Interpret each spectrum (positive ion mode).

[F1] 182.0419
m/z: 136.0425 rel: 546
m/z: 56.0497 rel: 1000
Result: The ion is C6H9NNaO4+. This ion alone may not settle the call. Retention 2.7 min.
Peak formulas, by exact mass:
- 56.0497 C3H6N+ loss of C3H3NaO4

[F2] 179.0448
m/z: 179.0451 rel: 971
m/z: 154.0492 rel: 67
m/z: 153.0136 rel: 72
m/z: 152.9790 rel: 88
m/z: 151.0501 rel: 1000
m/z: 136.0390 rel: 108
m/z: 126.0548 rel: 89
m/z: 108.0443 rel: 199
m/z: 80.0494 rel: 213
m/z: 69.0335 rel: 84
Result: The ion is C8H7N2O3+. Retention 2.7 min.
Peak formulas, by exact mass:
- 69.0335 C4H5O+ loss of C4H2N2O2
- 80.0494 C5H6N+ loss of C3HNO3
- 108.0443 C6H6NO+ loss of C2HNO2
- 136.0390 C7H6NO2+ loss of HNCO
- 151.0501 C7H7N2O2+ loss of CO
- 179.0451 precursor
Possible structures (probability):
- 4-(2,4-dioxo-1H-pyrimidin-5-yl)but-3-enoic acid, O=C(O)CC=Cc1c[nH]c(=O)[nH]c1=O as [M+H-H2O]+ 0.15
- 3-(2,4-dioxo-1H-pyrimidin-5-yl)-2-methylprop-2-enoic acid, CC(=Cc1c[nH]c(=O)[nH]c1=O)C(=O)O as [M+H-H2O]+ 0.04
- 5-(2-furanylmethylidene)imidazolidine-2,4-dione, O=C1NC(=O)C(=Cc2ccco2)N1 as [M+H]+ 0.03
- not listed 0.78

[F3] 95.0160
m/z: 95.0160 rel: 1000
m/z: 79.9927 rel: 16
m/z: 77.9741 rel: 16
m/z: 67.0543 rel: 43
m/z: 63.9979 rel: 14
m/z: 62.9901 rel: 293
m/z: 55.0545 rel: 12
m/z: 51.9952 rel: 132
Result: The ion is C2H7O2S+. Likely class: Sulfonyls. Retention 2.7 min.
Peak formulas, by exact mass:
- 62.9901 CH3OS+ loss of CH4O
- 95.0160 precursor

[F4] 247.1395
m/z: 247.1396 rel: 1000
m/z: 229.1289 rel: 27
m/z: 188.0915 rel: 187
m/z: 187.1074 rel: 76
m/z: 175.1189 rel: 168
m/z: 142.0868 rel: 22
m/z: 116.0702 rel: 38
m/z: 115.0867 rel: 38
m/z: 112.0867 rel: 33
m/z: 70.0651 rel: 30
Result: Ion C9H19N4O4+, likely [M+H]+ of C9H18N4O4; structure open. Likely class: Carboxylic acids and derivatives. Retention 2.7 min.
Peak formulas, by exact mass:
- 70.0651 C4H8N+ loss of C5H11N3O4
- 112.0867 C5H10N3+ loss of C4H9NO4
- 115.0867 C5H11N2O+ loss of C4H8N2O3
- 116.0702 C5H10NO2+ loss of C4H9N3O2
- 142.0868 C7H12NO2+ loss of C2H7N3O2
- 175.1189 C6H15N4O2+ loss of C3H4O2
- 187.1074 C8H15N2O3+ loss of CH4N2O
- 188.0915 C8H14NO4+ loss of CH5N3
- 229.1289 C9H17N4O3+ loss of H2O
- 247.1396 precursor
Possible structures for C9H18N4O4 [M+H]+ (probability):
- CC(O)C(=O)NC(CCCNC(=N)N)C(=O)O (in silico) 0.19
- not listed 0.81

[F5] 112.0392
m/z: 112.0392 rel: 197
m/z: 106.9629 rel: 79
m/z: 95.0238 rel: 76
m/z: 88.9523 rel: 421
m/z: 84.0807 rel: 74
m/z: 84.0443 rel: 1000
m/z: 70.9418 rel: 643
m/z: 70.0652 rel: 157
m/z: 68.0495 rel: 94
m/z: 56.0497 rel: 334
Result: The ion is C5H6NO2+. Retention 2.8 min.
Peak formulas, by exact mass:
- 56.0497 C3H6N+ loss of C2O2
- 68.0495 C4H6N+ loss of CO2
- 84.0443 C4H6NO+ loss of CO
- 112.0392 precursor
Possible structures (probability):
- 5-hydroxy-1H-pyrrole-2-carbaldehyde, O=Cc1ccc(O)[nH]1 as [M+H]+ 0.10
- 3-hydroxy-1H-pyrrole-2-carbaldehyde, O=Cc1[nH]ccc1O as [M+H]+ 0.08
- Pyroglutamic acid, O=C1CCC(C(=O)O)N1 as [M+H-H2O]+ 0.06
- 5-imino-4-methylfuran-2-one, CC1=CC(=O)OC1=N as [M+H]+ 0.04
- not listed 0.72

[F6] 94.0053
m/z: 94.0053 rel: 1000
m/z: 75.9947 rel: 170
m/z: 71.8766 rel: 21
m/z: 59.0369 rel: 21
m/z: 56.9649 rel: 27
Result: Ion C2H5ClNO+, likely [M+H]+ of C2H4ClNO; structure open. Likely class: Carboxylic acids and derivatives. Retention 3.1 min.
Peak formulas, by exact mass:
- 75.9947 C2H3ClN+ loss of H2O
- 94.0053 precursor
Possible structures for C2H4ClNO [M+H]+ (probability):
- Chloroacetamide, NC(=O)CCl 0.49
- 2-hydroxyethanimidoyl chloride, N=C(Cl)CO 0.10
- chloro ethanimidate, CC(=N)OCl 0.05
- not listed 0.36

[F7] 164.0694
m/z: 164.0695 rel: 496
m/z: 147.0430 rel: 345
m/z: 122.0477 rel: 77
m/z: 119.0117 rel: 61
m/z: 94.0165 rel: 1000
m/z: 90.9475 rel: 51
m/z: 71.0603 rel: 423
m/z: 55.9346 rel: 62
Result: Ion C4H11ClN5+, likely [M+H]+ of C4H10ClN5; structure open. Likely class: Organonitrogen compounds. Retention 4.0 min.
Peak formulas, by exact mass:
- 71.0603 C3H7N2+ loss of CH4ClN3
- 122.0477 C3H9ClN3+ loss of CH2N2
- 147.0430 C4H8ClN4+ loss of NH3
- 164.0695 precursor

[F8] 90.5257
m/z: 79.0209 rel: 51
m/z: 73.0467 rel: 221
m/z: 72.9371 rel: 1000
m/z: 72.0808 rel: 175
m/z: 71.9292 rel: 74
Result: Not annotated. Retention 4.2 min.

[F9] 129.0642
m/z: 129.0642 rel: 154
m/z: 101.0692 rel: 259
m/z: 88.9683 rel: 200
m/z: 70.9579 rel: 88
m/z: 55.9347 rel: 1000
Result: No annotation. Retention 4.5 min.

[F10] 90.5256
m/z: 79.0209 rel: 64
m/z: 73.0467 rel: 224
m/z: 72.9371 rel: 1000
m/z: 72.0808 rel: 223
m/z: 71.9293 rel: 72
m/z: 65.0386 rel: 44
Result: No annotation. Retention 5.3 min.

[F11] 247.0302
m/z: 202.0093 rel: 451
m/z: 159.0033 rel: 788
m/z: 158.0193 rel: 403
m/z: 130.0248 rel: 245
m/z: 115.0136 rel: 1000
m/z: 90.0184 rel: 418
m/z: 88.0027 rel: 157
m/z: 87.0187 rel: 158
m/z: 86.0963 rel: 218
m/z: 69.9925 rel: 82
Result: C6H7N4O7+ fits the precursor and fragments; [M+H]+ of C6H6N4O7. Structure not assigned. Retention 7.2 min.
Peak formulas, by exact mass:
- 69.9925 C2NO2+ loss of C4H7N3O5
- 87.0187 C2H3N2O2+ loss of C4H4N2O5
- 88.0027 C2H2NO3+ loss of C4H5N3O4
- 90.0184 C2H4NO3+ loss of C4H3N3O4
- 115.0136 C3H3N2O3+ loss of C3H4N2O4
- 130.0248 C3H4N3O3+ loss of C3H3NO4
- 158.0193 C4H4N3O4+ loss of C2H3NO3
- 159.0033 C4H3N2O5+ loss of C2H4N2O2
- 202.0093 C5H4N3O6+ loss of CH3NO

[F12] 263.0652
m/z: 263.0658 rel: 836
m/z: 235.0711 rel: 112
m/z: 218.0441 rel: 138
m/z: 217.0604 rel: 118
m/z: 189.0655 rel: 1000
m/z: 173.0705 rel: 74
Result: Ion C12H11N2O5+, likely [M+H]+ of C12H10N2O5; structure open. Retention 7.2 min.
Peak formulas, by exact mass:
- 173.0705 C10H9N2O+ loss of C2H2O4
- 189.0655 C10H9N2O2+ loss of C2H2O3
- 217.0604 C11H9N2O3+ loss of CH2O2
- 218.0441 C11H8NO4+ loss of CH3NO
- 235.0711 C11H11N2O4+ loss of CO
- 263.0658 precursor
Possible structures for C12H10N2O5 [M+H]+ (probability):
- O=CNC(CN1C(=O)c2ccccc2C1=O)C(=O)O (in silico) 0.18
- not listed 0.82

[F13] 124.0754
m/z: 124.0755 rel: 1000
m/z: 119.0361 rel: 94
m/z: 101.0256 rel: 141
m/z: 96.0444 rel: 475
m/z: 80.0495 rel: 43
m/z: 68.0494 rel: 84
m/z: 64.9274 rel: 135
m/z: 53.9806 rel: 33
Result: Ion C7H10NO+, likely [M+H]+ of C7H9NO; structure open. Retention 7.3 min.
Peak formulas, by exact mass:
- 68.0494 C4H6N+ loss of C3H4O
- 80.0495 C5H6N+ loss of C2H4O
- 96.0444 C5H6NO+ loss of C2H4
- 124.0755 precursor
Possible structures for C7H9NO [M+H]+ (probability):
- 2-ethoxypyridine, CCOc1ccccn1 0.20
- 3-ethoxypyridine, CCOc1cccnc1 0.07
- not listed 0.73

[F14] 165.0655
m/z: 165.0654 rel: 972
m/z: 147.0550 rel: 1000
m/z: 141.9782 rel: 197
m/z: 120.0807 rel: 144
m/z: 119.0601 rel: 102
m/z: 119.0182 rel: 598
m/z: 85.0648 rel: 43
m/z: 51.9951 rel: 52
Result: The ion is C8H9N2O2+. Retention 7.4 min.
Peak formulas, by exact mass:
- 119.0601 C7H7N2+ loss of CH2O2
- 147.0550 C8H7N2O+ loss of H2O
- 165.0654 precursor

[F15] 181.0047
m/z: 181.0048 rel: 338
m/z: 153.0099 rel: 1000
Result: The ion is C9H6ClO2+. Retention 7.5 min.
Peak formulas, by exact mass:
- 153.0099 C8H6ClO+ loss of CO
- 181.0048 precursor

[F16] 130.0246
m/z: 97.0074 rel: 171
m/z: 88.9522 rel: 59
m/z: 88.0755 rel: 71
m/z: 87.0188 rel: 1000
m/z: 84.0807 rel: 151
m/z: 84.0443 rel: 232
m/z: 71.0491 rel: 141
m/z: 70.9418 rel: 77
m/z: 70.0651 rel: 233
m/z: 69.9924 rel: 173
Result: Ion C3H4N3O3+, likely [M+H]+ of C3H3N3O3; structure open. Retention 7.5 min.
Peak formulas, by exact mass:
- 69.9924 C2NO2+ loss of CH4N2O
- 87.0188 C2H3N2O2+ loss of HNCO
Possible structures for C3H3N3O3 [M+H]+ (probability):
- Cyanuric acid, Oc1nc(O)nc(O)n1 0.42
- not listed 0.58

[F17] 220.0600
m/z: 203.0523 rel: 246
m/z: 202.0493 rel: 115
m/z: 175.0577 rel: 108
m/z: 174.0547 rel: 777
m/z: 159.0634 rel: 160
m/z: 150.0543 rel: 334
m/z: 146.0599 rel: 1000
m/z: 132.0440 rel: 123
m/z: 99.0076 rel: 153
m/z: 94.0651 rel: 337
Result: The ion is C11H10NO4+. Retention 7.6 min.
Peak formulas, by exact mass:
- 99.0076 C4H3O3+ loss of C7H7NO
- 132.0440 C8H6NO+ loss of C3H4O3
- 146.0599 C9H8NO+ loss of C2H2O3
- 150.0543 C8H8NO2+ loss of C3H2O2
- 174.0547 C10H8NO2+ loss of CH2O2
- 202.0493 C11H8NO3+ loss of H2O
Possible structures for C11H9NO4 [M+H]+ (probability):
- 2,5-dioxo-1-phenylpyrrolidine-3-carboxylic acid, O=C(O)C1CC(=O)N(c2ccccc2)C1=O 0.15
- not listed 0.85

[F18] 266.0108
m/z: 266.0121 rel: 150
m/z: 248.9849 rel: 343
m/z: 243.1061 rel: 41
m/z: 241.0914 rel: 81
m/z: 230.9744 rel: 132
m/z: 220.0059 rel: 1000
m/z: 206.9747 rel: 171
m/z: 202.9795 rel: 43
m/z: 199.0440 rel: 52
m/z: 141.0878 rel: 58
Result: Formula only (level 4): ion C11H8NO5S+; adduct uncertain. Retention 7.7 min.
Peak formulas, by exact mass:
- 220.0059 C10H6NO3S+ loss of CH2O2
- 266.0121 precursor

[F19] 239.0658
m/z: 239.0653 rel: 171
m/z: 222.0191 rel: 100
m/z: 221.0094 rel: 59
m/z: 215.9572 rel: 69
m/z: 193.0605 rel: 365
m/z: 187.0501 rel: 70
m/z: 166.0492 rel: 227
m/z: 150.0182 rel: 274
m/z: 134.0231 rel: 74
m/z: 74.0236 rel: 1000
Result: Ion C10H11N2O5+, likely [M+H]+ of C10H10N2O5; structure open. Likely class: Organooxygen compounds. Retention 7.8 min.
Peak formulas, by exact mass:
- 74.0236 C2H4NO2+ loss of C8H7NO3
- 134.0231 C7H4NO2+ loss of C3H7NO3
- 150.0182 C7H4NO3+ loss of C3H7NO2
- 166.0492 C8H8NO3+ loss of C2H3NO2
- 193.0605 C9H9N2O3+ loss of CH2O2
- 239.0653 precursor
Possible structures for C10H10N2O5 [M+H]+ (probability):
- 2-amino-4-(2-nitrophenyl)-4-oxobutanoic acid, NC(CC(=O)c1ccccc1[N+](=O)[O-])C(=O)O 0.41
- 2-amino-4-(3-nitrophenyl)-4-oxobutanoic acid, NC(CC(=O)c1cccc([N+](=O)[O-])c1)C(=O)O 0.19
- not listed 0.40

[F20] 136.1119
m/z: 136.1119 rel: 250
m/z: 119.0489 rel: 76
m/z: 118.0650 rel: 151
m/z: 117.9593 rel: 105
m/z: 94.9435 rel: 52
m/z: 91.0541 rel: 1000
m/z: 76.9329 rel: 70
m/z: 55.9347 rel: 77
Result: The ion is C9H14N+. Likely class: Benzene and substituted derivatives. Retention 7.8 min.
Peak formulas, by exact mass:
- 91.0541 C7H7+ loss of C2H7N
- 136.1119 precursor

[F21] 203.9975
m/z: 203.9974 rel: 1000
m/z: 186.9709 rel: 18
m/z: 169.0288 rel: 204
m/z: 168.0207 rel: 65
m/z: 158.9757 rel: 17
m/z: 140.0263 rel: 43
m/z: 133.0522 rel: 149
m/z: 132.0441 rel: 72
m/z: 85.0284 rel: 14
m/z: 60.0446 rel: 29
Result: The ion is C8H8Cl2NO+. Retention 8.1 min.
Peak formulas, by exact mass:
- 60.0446 C2H6NO+ loss of C6H2Cl2
- 140.0263 C7H7ClN+ loss of CHClO
- 158.9757 C7H5Cl2+ loss of CH3NO
- 168.0207 C8H7ClNO+ loss of HCl
- 169.0288 C8H8ClNO+•
- 186.9709 C8H5Cl2O+ loss of NH3
- 203.9974 precursor
Possible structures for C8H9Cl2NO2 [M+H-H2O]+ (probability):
- NCC(O)c1cc(Cl)c(O)c(Cl)c1 (in silico) 0.15
- 4-(2-amino-1-hydroxyethyl)-3,5-dichlorophenol, NCC(O)c1c(Cl)cc(O)cc1Cl 0.07
- not listed 0.78

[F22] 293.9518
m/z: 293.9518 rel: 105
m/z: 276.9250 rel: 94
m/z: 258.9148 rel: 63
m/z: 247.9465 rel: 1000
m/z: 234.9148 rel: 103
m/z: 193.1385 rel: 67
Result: Ion C9H10BrClNO3+, likely [M+H]+ of C9H9BrClNO3; structure open. Likely class: Carboxylic acids and derivatives. Retention 8.3 min.
Peak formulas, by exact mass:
- 234.9148 C7H5BrClO2+ loss of C2H5NO
- 247.9465 C8H8BrClNO+ loss of CH2O2
- 258.9148 C9H5BrClO2+ loss of H2O + NH3
- 276.9250 C9H7BrClO3+ loss of NH3
- 293.9518 precursor
Possible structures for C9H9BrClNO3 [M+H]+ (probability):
- 3-bromo-5-chlorotyrosine, NC(Cc1cc(Cl)c(O)c(Br)c1)C(=O)O 0.41
- NC(Cc1cc(Cl)c(O)cc1Br)C(=O)O (in silico) 0.03
- not listed 0.56

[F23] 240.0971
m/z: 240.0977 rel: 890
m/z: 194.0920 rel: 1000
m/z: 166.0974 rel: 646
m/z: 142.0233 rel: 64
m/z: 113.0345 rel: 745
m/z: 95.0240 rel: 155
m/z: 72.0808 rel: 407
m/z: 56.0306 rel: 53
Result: Ion C10H14N3O4+, likely [M+H]+ of C10H13N3O4; structure open. Likely class: Carboxylic acids and derivatives. Retention 8.5 min.
Peak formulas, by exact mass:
- 72.0808 C4H10N+ loss of C6H4N2O4
- 95.0240 C4H3N2O+ loss of C6H11NO3
- 113.0345 C4H5N2O2+ loss of C6H9NO2
- 166.0974 C8H12N3O+ loss of C2H2O3
- 194.0920 C9H12N3O2+ loss of CH2O2
- 240.0977 precursor
Possible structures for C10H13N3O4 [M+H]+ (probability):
- CC(C)C(NC(=O)C(=O)c1cnc[nH]1)C(=O)O (in silico) 0.12
- not listed 0.88

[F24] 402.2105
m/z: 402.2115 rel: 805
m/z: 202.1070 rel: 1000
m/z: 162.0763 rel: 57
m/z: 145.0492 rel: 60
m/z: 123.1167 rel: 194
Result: Ion C19H32NO8+, likely [M+H]+ of C19H31NO8; structure open. Likely class: Carboxylic acids and derivatives. Retention 8.6 min.
Peak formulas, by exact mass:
- 123.1167 C9H15+
- 145.0492 C6H9O4+
- 162.0763 C6H12NO4+
- 202.1070 C9H16NO4+
- 402.2115 precursor
Possible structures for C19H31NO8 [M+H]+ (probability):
- CC1(C)CC(OC(=O)CCC(=O)O)CC(C)(C)N1CCOC(=O)CCC(=O)O (in silico) 0.22
- not listed 0.78

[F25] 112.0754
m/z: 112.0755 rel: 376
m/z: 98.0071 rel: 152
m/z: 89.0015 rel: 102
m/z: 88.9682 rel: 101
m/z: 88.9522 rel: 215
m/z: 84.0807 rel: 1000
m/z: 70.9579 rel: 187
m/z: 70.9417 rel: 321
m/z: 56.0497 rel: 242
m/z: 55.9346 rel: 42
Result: The ion is C6H10NO+. Retention 8.7 min.
Peak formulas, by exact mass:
- 56.0497 C3H6N+ loss of C3H4O
- 84.0807 C5H10N+ loss of CO
- 112.0755 precursor
Possible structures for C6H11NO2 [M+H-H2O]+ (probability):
- Pipecolic acid, O=C(O)C1CCCCN1 0.13
- 4-iminohexanoic acid, CCC(=N)CCC(=O)O 0.04
- not listed 0.83

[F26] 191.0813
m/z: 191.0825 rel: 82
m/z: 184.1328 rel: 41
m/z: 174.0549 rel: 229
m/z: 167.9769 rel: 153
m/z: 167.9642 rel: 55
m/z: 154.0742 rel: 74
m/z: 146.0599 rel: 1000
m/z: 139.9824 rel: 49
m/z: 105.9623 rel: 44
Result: The ion is C10H11N2O2+. Retention 8.8 min.
Peak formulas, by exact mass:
- 146.0599 C9H8NO+ loss of CH3NO
- 174.0549 C10H8NO2+ loss of NH3
- 191.0825 precursor
Possible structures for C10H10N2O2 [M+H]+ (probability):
- 2-(2-hydroxy-3H-indol-3-yl)acetamide, NC(=O)CC1C(O)=Nc2ccccc21 0.18
- 2-hydroxy-3,4-dihydroquinoline-4-carboxamide, NC(=O)C1CC(O)=Nc2ccccc21 0.05
- not listed 0.77

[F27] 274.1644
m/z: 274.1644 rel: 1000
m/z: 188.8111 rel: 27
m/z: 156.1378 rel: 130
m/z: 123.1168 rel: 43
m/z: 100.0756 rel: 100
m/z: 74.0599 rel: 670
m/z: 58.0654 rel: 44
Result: Ion C13H24NO5+, likely [M+H]+ of C13H23NO5; structure open. Retention 8.8 min.
Peak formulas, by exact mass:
- 58.0654 C3H8N+
- 74.0599 C3H8NO+
- 100.0756 C5H10NO+ loss of C8H14O4
- 123.1168 C9H15+ loss of C4H9NO5
- 156.1378 C9H18NO+ loss of C4H6O4
- 274.1644 precursor
Possible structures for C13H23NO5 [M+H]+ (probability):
- CC1(C)CC(OC(=O)CCC(=O)O)CC(C)(C)N1O 0.42
- CC(C(=O)O)C(=O)OC1CC(C)(C)N(O)C(C)(C)C1 0.17
- CC1(C)CCC(OC(=O)CCC(=O)O)C(C)(C)N1O 0.06
- 1-O-ethyl 2-O-(1-hydroxy-2,2,6,6-tetramethylpiperidin-4-yl), CCOC(=O)C(=O)OC1CC(C)(C)N(O)C(C)(C)C1 0.05
- CC1(C)C(O)CCN(OC(=O)CCC(=O)O)C1(C)C 0.05
- not listed 0.25

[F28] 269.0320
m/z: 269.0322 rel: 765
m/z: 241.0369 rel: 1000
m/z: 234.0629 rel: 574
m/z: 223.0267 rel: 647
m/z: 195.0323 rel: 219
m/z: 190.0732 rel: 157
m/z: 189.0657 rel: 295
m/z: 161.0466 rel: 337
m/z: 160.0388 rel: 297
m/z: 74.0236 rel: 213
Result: The ion is C11H10ClN2O4+. Retention 9.3 min.
Peak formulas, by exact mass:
- 74.0236 C2H4NO2+ loss of C9H6ClNO2
- 160.0388 C9H6NO2+ loss of C2H4ClNO2
- 189.0657 C10H9N2O2+ loss of CHClO2
- 190.0732 C10H10N2O2+•
- 195.0323 C9H8ClN2O+ loss of C2H2O3
- 223.0267 C10H8ClN2O2+ loss of CH2O2
- 234.0629 C11H10N2O4+•
- 241.0369 C10H10ClN2O3+ loss of CO
- 269.0322 precursor

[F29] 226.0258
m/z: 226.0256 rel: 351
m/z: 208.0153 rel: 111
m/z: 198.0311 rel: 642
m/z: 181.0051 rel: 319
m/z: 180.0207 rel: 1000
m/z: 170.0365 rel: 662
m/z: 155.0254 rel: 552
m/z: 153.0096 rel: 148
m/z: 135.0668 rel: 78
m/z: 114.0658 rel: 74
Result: The ion is C10H9ClNO3+. Retention 9.6 min.
Peak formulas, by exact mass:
- 153.0096 C8H6ClO+ loss of C2H3NO2
- 155.0254 C8H8ClO+ loss of C2HNO2
- 170.0365 C8H9ClNO+ loss of C2O2
- 180.0207 C9H7ClNO+ loss of CH2O2
- 181.0051 C9H6ClO2+ loss of CH3NO
- 198.0311 C9H9ClNO2+ loss of CO
- 208.0153 C10H7ClNO2+ loss of H2O
- 226.0256 precursor

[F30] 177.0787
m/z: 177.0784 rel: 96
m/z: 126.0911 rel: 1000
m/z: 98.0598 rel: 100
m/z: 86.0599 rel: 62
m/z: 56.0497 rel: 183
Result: The ion is C7H14ClN2O+. Possibly formed in the source. Retention 9.6 min.
Peak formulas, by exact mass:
- 56.0497 C3H6N+ loss of C4H8ClNO
- 86.0599 C4H8NO+ loss of C3H6ClN
- 98.0598 C5H8NO+ loss of C2H6ClN
- 126.0911 C7H12NO+ loss of H2ClN
- 177.0784 precursor

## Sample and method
Organism or sample type: Homo sapiens
Sample: method: LC-MS/MS positive, data-dependent MS2 setting IE2; material: plasma
Data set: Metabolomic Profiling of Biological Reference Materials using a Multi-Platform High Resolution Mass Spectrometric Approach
Tags: Metabolomics, Biofluid
